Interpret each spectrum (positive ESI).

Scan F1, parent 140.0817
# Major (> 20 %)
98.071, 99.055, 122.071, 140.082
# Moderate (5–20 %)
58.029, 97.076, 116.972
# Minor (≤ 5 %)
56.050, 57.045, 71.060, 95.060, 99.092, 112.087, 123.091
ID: Ion formula C6H10N3O+; adduct and structure open. It comes off at 10.2 min.
Peaks: 56.050 C3H6N+ | 57.045 C2H5N2+ | 58.029 C2H4NO+ | 97.076 C5H9N2+ | 98.071 C4H8N3+ | 99.055 C4H7N2O+ | 112.087 C5H10N3+ | 122.071 C6H8N3+ | 140.082 precursor

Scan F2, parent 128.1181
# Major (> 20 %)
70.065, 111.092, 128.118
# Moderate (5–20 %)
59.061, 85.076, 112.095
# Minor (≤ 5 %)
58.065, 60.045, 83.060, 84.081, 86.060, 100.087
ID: Ion formula C6H14N3+; adduct and structure open. It comes off at 10.2 min.
Structure candidates for C6H13N3 [M+H]+, most likely first: 2-(2-methyl-4,5-dihydroimidazol-1-yl)ethanamine, CC1=NCCN1CCN 0.10 | not listed 0.90
Peaks: 58.065 C3H8N+ | 59.061 C2H7N2+ | 70.065 C4H8N+ | 83.060 C4H7N2+ | 85.076 C4H9N2+ | 111.092 C6H11N2+ | 128.118 precursor

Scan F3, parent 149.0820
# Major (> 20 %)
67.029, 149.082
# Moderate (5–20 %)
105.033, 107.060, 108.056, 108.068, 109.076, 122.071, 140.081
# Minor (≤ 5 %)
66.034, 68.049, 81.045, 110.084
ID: Ion formula C7H9N4+; adduct and structure open. It comes off at 10.2 min.
Peaks: 66.034 C4H4N+ | 67.029 C3H3N2+ | 81.045 C4H5N2+ | 107.060 C6H7N2+ | 108.056 C5H6N3+ | 108.068 C6H8N2+• | 109.076 C6H9N2+ | 122.071 C6H8N3+ | 149.082 precursor

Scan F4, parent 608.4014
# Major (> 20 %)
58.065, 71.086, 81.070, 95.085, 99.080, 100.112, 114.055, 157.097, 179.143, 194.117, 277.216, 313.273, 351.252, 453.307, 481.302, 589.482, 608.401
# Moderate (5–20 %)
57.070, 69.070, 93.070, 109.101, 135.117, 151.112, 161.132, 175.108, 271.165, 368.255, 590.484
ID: C31H54N5O7+; most likely C31H53N5O7 as [M+H]+. No structure assigned. Likely class: Peptidomimetics. It comes off at 10.2 min.
Peaks: 57.070 C4H9+ | 58.065 C3H8N+ | 69.070 C5H9+ | 71.086 C5H11+ | 81.070 C6H9+ | 93.070 C7H9+ | 95.085 C7H11+ | 99.080 C6H11O+ | 100.112 C6H14N+ | 109.101 C8H13+ | 114.055 C5H8NO2+ | 135.117 C10H15+ | 151.112 C10H15O+ | 157.097 C7H13N2O2+ | 161.132 C12H17+ | 175.108 C7H15N2O3+ | 179.143 C12H19O+ | 194.117 C11H16NO2+ | 271.165 C13H23N2O4+ | 277.216 C18H29O2+ | 313.273 C19H37O3+ | 351.252 C21H35O4+ | 453.307 C23H41N4O5+ | 481.302 C24H41N4O6+ | 608.401 precursor

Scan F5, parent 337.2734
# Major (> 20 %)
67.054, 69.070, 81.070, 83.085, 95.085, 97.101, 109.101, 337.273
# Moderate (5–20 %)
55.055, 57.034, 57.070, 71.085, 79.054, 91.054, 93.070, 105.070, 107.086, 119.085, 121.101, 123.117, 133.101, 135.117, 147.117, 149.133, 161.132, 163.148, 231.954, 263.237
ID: Ion formula C21H37O3+; adduct and structure open. Possibly formed in the source. It comes off at 10.3 min.
Peaks: 55.055 C4H7+ | 57.034 C3H5O+ | 57.070 C4H9+ | 67.054 C5H7+ | 69.070 C5H9+ | 71.085 C5H11+ | 79.054 C6H7+ | 81.070 C6H9+ | 83.085 C6H11+ | 91.054 C7H7+ | 93.070 C7H9+ | 95.085 C7H11+ | 97.101 C7H13+ | 105.070 C8H9+ | 107.086 C8H11+ | 109.101 C8H13+ | 119.085 C9H11+ | 121.101 C9H13+ | 123.117 C9H15+ | 133.101 C10H13+ | 135.117 C10H15+ | 147.117 C11H15+ | 149.133 C11H17+ | 161.132 C12H17+ | 163.148 C12H19+ | 263.237 C18H31O+ | 337.273 precursor

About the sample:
Sample origin: Alternaria
Mass spectrometer: Q Exactive
Preparation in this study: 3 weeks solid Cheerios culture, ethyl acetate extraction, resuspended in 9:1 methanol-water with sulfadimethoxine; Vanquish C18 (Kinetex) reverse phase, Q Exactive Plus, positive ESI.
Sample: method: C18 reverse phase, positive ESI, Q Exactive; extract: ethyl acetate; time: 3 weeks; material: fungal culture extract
Title: Chemical and Genetic Fungal Diversity
Accession: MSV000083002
